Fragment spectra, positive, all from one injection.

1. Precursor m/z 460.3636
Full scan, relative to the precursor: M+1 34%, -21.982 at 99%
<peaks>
88.112 57
102.128 55
119.086 46 [C9H11+]
159.065 100 [C7H11O4+]
383.316 98 [C23H43O4+ (C2H7NO2 lost)]
408.246 21
</peaks>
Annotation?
Composition C25H50NO6+; not identified further. Confidence 0.96. Retention 21.1 min. Collision energy 30.

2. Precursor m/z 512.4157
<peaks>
88.112 22
89.059 100 [C4H9O2+]
133.086 89 [C6H13O3+]
177.112 37 [C8H17O4+]
327.202 27 [C14H31O8+]
394.407 13
454.205 12
</peaks>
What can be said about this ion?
Composition C26H58NO8+; not identified further. Confidence 0.99. Retention 21.1 min. Collision energy 30.

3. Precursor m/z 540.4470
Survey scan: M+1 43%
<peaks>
88.112 25
89.060 74
102.128 14
133.086 100
177.113 20
198.972 13
256.264 15 [C16H34NO+]
327.201 24 [C14H31O8+]
505.482 13
</peaks>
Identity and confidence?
Composition C28H62NO8+; not identified further. Likely class: Organooxygen compounds. Confidence 0.98. Retention 21.1 min. Collision energy 30.

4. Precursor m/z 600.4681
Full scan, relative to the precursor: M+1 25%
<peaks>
88.112 20
89.059 93 [C4H9O2+]
133.086 100 [C6H13O3+]
154.859 12
177.112 28 [C8H17O4+]
294.213 13
</peaks>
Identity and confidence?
Composition C30H66NO10+; not identified further. Confidence 0.99. Retention 21.1 min. Collision energy 30.

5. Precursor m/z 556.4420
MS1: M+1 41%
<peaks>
88.112 24
89.060 82 [C4H9O2+]
102.128 13
120.892 10
133.086 100 [C6H13O3+]
141.156 9
177.111 23 [C8H17O4+]
248.117 9
371.225 17
</peaks>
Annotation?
Composition C28H62NO9+; not identified further. Confidence 1.00. Retention 21.1 min. Collision energy 30.

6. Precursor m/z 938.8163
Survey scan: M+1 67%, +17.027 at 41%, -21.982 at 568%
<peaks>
109.101 20 [C8H13+]
117.070 21 [C9H9+]
119.086 21 [C9H11+]
121.101 26 [C9H13+]
123.116 17 [C9H15+]
131.085 38 [C10H11+]
133.101 13 [C10H13+]
135.116 14 [C10H15+]
145.101 21 [C11H13+]
159.117 21 [C12H15+]
173.132 12 [C13H17+]
185.132 15 [C14H17+]
201.163 45 [C15H21+]
341.307 22 [C24H39N+•]
353.306 28 [C25H39N+•]
619.564 100 [C40H75O4+]
625.520 19 [C41H69O4+]
637.518 13 [C42H69O4+]
</peaks>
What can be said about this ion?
Composition C60H108NO6+; not identified further. Confidence 1.00. Retention 21.2 min. Collision energy 30.

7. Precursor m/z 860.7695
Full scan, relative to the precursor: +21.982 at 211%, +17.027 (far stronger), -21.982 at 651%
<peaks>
95.086 20 [C7H11+]
97.101 15 [C7H13+]
109.101 12 [C8H13+]
121.101 11 [C9H13+]
123.118 6
135.117 14 [C10H15+]
149.133 6 [C11H17+]
233.227 8 [C17H29+]
282.327 5
325.276 5
432.849 5
575.503 100 [C37H67O4+]
576.507 6
577.518 6 [C37H69O4+]
578.516 8
</peaks>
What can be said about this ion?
triacylglycerol; TG 51:3; C54H98O6; [M+NH4]+. Retention 21.2 min. Collision energy 30.

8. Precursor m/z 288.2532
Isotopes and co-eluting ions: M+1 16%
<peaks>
88.075 41 [C4H10NO+]
88.112 8 [C5H14N+]
106.086 100 [C4H12NO2+]
150.942 7
227.201 20 [C14H27O2+ (C2H7NO lost)]
288.254 14 [C16H34NO3+ precursor]
</peaks>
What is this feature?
[M+H]+ of C16H33NO3: Lauryl diethanolamide, CCCCCCCCCCCC(=O)N(CCO)CCO, or an isomer much like it. Confidence 0.99. Retention 21.2 min. Collision energy 30.
Chance of each structure for C16H33NO3 [M+H]+: Lauryl diethanolamide, CCCCCCCCCCCC(=O)N(CCO)CCO: 0.16 | none of these: 0.84

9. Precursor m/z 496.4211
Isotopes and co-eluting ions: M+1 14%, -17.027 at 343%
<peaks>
88.112 46
89.060 100
133.086 80
177.111 24
201.219 14
283.175 52 [C12H27O7+]
398.023 13
</peaks>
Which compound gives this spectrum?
Composition C26H58NO7+; not identified further. Confidence 0.92. Retention 21.2 min. Collision energy 30.

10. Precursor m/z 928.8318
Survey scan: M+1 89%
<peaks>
97.101 17 [C7H13+]
107.086 9 [C8H11+]
109.101 35 [C8H13+]
111.117 9 [C8H15+]
121.101 20 [C9H13+]
123.117 15 [C9H15+]
135.117 19 [C10H15+]
601.521 14
603.535 23 [C39H71O4+]
605.549 31 [C39H73O4+]
615.535 100 [C40H71O4+]
616.534 13
617.550 22 [C40H73O4+]
627.533 19 [C41H71O4+]
629.550 62 [C41H73O4+]
631.566 41 [C41H75O4+]
641.544 14
643.568 10
</peaks>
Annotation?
Level 3: TG 56:4 | C59H106O6 | [M+NH4]+. Retention 21.2 min. Collision energy 30.

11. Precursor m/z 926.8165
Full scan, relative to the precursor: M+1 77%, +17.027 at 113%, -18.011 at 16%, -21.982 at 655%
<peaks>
97.101 17 [C7H13+]
107.086 19 [C8H11+]
109.101 35 [C8H13+]
117.070 20 [C9H9+]
119.086 32 [C9H11+]
123.117 16 [C9H15+]
131.086 20 [C10H11+]
133.101 21 [C10H13+]
159.117 22 [C12H15+]
201.164 36 [C15H21+]
341.305 36 [C21H41O3+]
353.304 15 [C22H41O3+]
605.550 25 [C39H73O4+]
607.564 100 [C39H75O4+]
613.519 41 [C40H69O4+]
625.523 37
631.569 27
641.550 15 [C42H73O4+]
</peaks>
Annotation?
Ion C59H108NO6+, likely [M+NH4]+ of C59H104O6; structure open. Confidence 0.95. Retention 21.2 min. Collision energy 30.

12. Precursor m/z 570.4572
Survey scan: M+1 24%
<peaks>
84.037 6
88.112 10
89.060 96 [C4H9O2+]
96.915 7
133.086 100 [C6H13O3+]
177.112 27 [C8H17O4+]
371.227 19 [C16H35O9+]
</peaks>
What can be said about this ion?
Ion C29H64NO9+, likely [M+NH4]+ of C29H60O9; structure open. Confidence 0.95. Retention 21.2 min. Collision energy 30.
Chance of each structure for C29H60O9 [M+NH4]+: CCCCCCCCCCCC(C)OCCOCCOCCOCCOCCOCCOCCOCCO: 0.26 | CCCCCCCCCCCCCOCCOCCOCCOCCOCCOCCOCCOCCO: 0.14 | CCCCCCCCCCC(CC)OCCOCCOCCOCCOCCOCCOCCOCCO (in silico): 0.04 | CCCCCCC(CCCCCC)OCCOCCOCCOCCOCCOCCOCCOCCO (in silico): 0.03 | none of these: 0.53

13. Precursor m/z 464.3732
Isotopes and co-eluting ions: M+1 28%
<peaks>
74.096 100 [C4H12N+]
88.112 42 [C5H14N+]
102.128 15 [C6H16N+]
109.994 9
370.341 11
</peaks>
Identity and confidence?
Composition C28H50NO4+; not identified further. Confidence 0.98. Retention 21.2 min. Collision energy 30.

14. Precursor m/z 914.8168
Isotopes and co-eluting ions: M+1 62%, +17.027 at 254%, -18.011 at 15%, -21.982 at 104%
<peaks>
97.101 27 [C7H13+]
107.086 26 [C8H11+]
109.101 64 [C8H13+]
121.101 39 [C9H13+]
123.117 31 [C9H15+]
133.102 25
135.117 27 [C10H15+]
203.180 33 [C15H23+]
341.306 23 [C24H39N+•]
591.537 24
593.549 34 [C38H73O4+]
601.519 100 [C39H69O4+]
603.541 28
613.520 57
615.537 22
617.553 38
619.569 89
629.555 28
</peaks>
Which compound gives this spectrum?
Composition C58H108NO6+; not identified further. Confidence 0.98. Retention 21.2 min. Collision energy 30.

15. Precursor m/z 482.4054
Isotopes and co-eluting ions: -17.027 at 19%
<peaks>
81.981 8
88.112 10
89.059 100
133.086 72
177.113 29
283.175 51 [C12H27O7+]
291.245 11
427.199 10
</peaks>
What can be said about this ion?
Ion C25H56NO7+, likely [M+NH4]+ of C25H52O7; structure open. Confidence 0.93. Retention 21.2 min. Collision energy 30.
Chance of each structure for C25H52O7 [M+NH4]+: CCCCCCCCCCCCCOCCOCCOCCOCCOCCOCCO: 0.28 | CCCCCCCCCCCC(C)OCCOCCOCCOCCOCCOCCO (in silico): 0.06 | none of these: 0.66

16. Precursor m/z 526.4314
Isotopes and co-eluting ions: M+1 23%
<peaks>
88.112 10
89.060 87
102.127 9
133.086 100
177.112 21
327.201 26 [C14H31O8+]
471.253 7
</peaks>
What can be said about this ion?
Ion C27H60NO8+, likely [M+NH4]+ of C27H56O8; structure open. Likely class: Organooxygen compounds. Confidence 0.97. Retention 21.2 min. Collision energy 30.
Chance of each structure for C27H56O8 [M+NH4]+: CCCCCCCCCCCCCOCCOCCOCCOCCOCCOCCOCCO: 0.19 | CCCCCCCCCCCC(C)OCCOCCOCCOCCOCCOCCOCCO (in silico): 0.10 | none of these: 0.71

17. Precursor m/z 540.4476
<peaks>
89.060 85
102.128 22
133.086 100
177.113 34
217.177 14
327.201 35 [C14H31O8+]
</peaks>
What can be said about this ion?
Composition C28H62NO8+; not identified further. Confidence 0.98. Retention 21.2 min. Collision energy 30.

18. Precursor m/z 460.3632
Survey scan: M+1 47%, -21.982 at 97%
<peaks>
88.112 53
102.128 66
119.085 30 [C9H11+]
159.064 100 [C7H11O4+]
292.189 19
383.315 51 [C23H43O4+ (C2H7NO2 lost)]
447.801 20
</peaks>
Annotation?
Composition C25H50NO6+; not identified further. Confidence 0.96. Retention 21.2 min. Collision energy 30.

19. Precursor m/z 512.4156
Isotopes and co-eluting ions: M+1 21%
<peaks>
88.112 22
89.060 85 [C4H9O2+]
102.128 14
133.086 100 [C6H13O3+]
177.112 33 [C8H17O4+]
256.264 14
327.203 25
370.071 12
</peaks>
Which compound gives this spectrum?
Composition C26H58NO8+; not identified further. Confidence 0.99. Retention 21.2 min. Collision energy 30.

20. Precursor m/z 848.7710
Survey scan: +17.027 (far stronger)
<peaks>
133.086 43
408.267 35
563.501 100 [C36H67O4+]
575.500 54
632.625 33
774.582 36
</peaks>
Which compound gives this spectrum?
triacylglycerol; TG 50:2; C53H98O6; [M+NH4]+. Retention 21.2 min. Collision energy 30.

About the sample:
Species: Caenorhabditis elegans
Instrument: Thermo Orbitrap ID-X Tribrid
Run details: genotype: osm-8(dr170) mutant; method: positive mode lipidomics, C18; material: whole worms (day 1 adults); medium: NGM plates with OP50, 51 mM NaCl; time: day 1 adult; chromatography: Reversed phase; Thermo Accucore Vanquish C18+ UHPLC (100 x 2.1mm, 1.5um)
Dataset: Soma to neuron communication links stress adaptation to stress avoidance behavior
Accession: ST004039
